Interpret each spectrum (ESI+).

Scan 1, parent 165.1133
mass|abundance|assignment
165.1133|71|C8H13N4+ precursor
163.0971|17|
149.0810|14|
148.0866|47|C8H10N3+ (NH3 lost)
147.0916|5|
135.1043|4|
125.0821|59|C5H9N4+ (C3H4 lost)
125.0711|10|
124.0869|100|C6H10N3+ (C2H3N lost)
123.0917|8|C7H11N2+ (CH2N2 lost)
123.0797|5|
122.0712|7|C6H8N3+ (C2H5N lost)
120.0807|40|
107.0605|26|C6H7N2+ (C2H6N2 lost)
83.0608|79|C4H7N2+ (C4H6N2 lost)
67.0297|6|C3H3N2+ (C5H10N2 lost)
66.0344|8|C4H4N+ (C4H9N3 lost)
59.0610|20|C2H7N2+ (C6H6N2 lost)
54.0346|5|C3H4N+ (C5H9N3 lost)
Call: Composition C8H13N4+; not identified further. (p = 1.00). RT = 5.5 min

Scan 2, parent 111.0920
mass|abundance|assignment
111.0918|100|C6H11N2+ precursor
109.0762|18|
98.0076|4|
97.0099|13|
96.0087|5|
95.0607|5|C5H7N2+ (CH4 lost)
93.0450|8|
89.0025|9|
88.0046|29|
87.0044|25|
86.0606|3|
85.0764|3|C4H9N2+ (C2H2 lost)
85.0400|3|
83.0608|47|C4H7N2+ (C2H4 lost)
82.0530|3|
71.0610|3|C3H7N2+ (C3H4 lost)
70.0657|30|C4H8N+ (C2H3N lost)
70.0294|8|
69.0453|39|C3H5N2+ (C3H6 lost)
68.0500|12|C4H6N+ (C2H5N lost)
56.0502|4|C3H6N+ (C3H5N lost)
54.0345|4|C3H4N+ (C3H7N lost)
Call: Composition C6H11N2+; not identified further. (p = 1.00). RT = 5.5 min

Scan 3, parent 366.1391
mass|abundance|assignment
366.1391|27|C14H24NO10+ precursor
205.0900|9|
204.0864|73|C8H14NO5+ (C6H10O5 lost)
187.0796|5|
186.0760|100|C8H12NO4+ (C6H12O6 lost)
168.0649|19|C8H10NO3+ (C6H14O7 lost)
144.0654|89|C6H10NO3+
138.0549|93|C7H8NO2+
127.0389|6|C6H7O3+
126.0550|61|C6H8NO2+
109.0285|6|C6H5O2+
98.0604|26|C5H8NO+
97.0288|20|C5H5O2+
96.0447|28|C5H6NO+
95.0859|5|C7H11+
91.0393|16|C3H7O3+
90.9771|15|
85.0288|15|C4H5O2+
84.0448|26|C4H6NO+
69.0342|10|C4H5O+
61.0291|12|C2H5O2+
60.0452|33|C2H6NO+
Call: Composition C14H24NO10+; not identified further. Likely class: Organooxygen compounds. (p = 1.00). RT = 5.6 min

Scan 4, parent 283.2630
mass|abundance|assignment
283.2632|25|C18H35O2+ precursor
265.2513|12|C18H33O+ (H2O lost)
260.9319|29|
134.0964|29|
121.1012|14|C9H13+ (C9H22O2 lost)
111.0804|14|C7H11O+ (C11H24O lost)
109.1012|45|C8H13+ (C10H22O2 lost)
97.1014|52|C7H13+ (C11H22O2 lost)
95.0858|71|C7H11+ (C11H24O2 lost)
93.0702|34|C7H9+ (C11H26O2 lost)
89.0600|38|
85.1015|21|C6H13+ (C12H22O2 lost)
84.9600|41|
83.0861|48|C6H11+
81.0703|70|C6H9+
79.0547|23|C6H7+
71.0861|41|C5H11+
69.0705|100|C5H9+
67.0548|50|C5H7+
57.0705|85|C4H9+
55.9350|12|
55.0548|56|C4H7+
Call: Composition C18H35O2+; not identified further. Likely class: Fatty Acyls. (p = 1.00). RT = 7.0 min

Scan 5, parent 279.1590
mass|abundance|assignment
279.1584|9|C16H23O4+ precursor
274.9182|14|
272.9199|34|
256.9073|27|
255.9101|9|
254.9097|65|
233.1325|11|
228.9128|11|
218.9291|10|
213.9219|13|
200.9180|30|
167.0339|17|C8H7O4+ (C8H16 lost)
149.0231|100|C8H5O3+ (C8H18O lost)
117.0700|13|C9H9+ (C7H14O4 lost)
105.0701|12|C8H9+ (C8H14O4 lost)
95.0857|16|C7H11+ (C9H12O4 lost)
91.0546|19|C7H7+ (C9H16O4 lost)
84.9601|23|
81.0702|12|C6H9+ (C10H14O4 lost)
79.0547|20|C6H7+
71.0859|12|C5H11+
57.0705|26|C4H9+
Call: Composition C16H23O4+; not identified further. (p = 1.00). RT = 7.1 min.
Candidates for C16H22O4 [M+H]+, with the chance of each: 0.07 Octyl hydrogen phthalate, CCCCCCCCOC(=O)c1ccccc1C(=O)O; 0.04 di-sec-butyl phthalate, CCC(C)OC(=O)c1ccccc1C(=O)OC(C)CC; 0.04 Diisobutyl phthalate, CC(C)COC(=O)c1ccccc1C(=O)OCC(C)C; 0.04 Dibutyl phthalate, CCCCOC(=O)c1ccccc1C(=O)OCCCC; 0.81 not listed

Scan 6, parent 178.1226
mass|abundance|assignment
178.1222|100|C11H16NO+ precursor
176.1431|9|
155.9745|17|
140.9510|4|
138.1019|4|
137.9641|5|
137.0942|4|
137.0819|14|
136.0868|10|
132.9586|4|
120.0528|6|
119.0491|64|C8H7O+ (C3H9N lost)
118.0863|24|
114.9481|5|
102.9483|4|
97.0762|4|
96.9378|6|
95.0607|6|
91.0546|41|C7H7+ (C4H9NO lost)
88.0219|4|
84.9379|4|
58.0658|33|C3H8N+ (C8H8O lost)
Call: Ion C11H16NO+, likely [M+H]+ of C11H15NO; structure open. (p = 0.92). RT = 5.6 min

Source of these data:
Acquired on: Q Exactive Plus
Method: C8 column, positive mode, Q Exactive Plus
Run type: blank
Title: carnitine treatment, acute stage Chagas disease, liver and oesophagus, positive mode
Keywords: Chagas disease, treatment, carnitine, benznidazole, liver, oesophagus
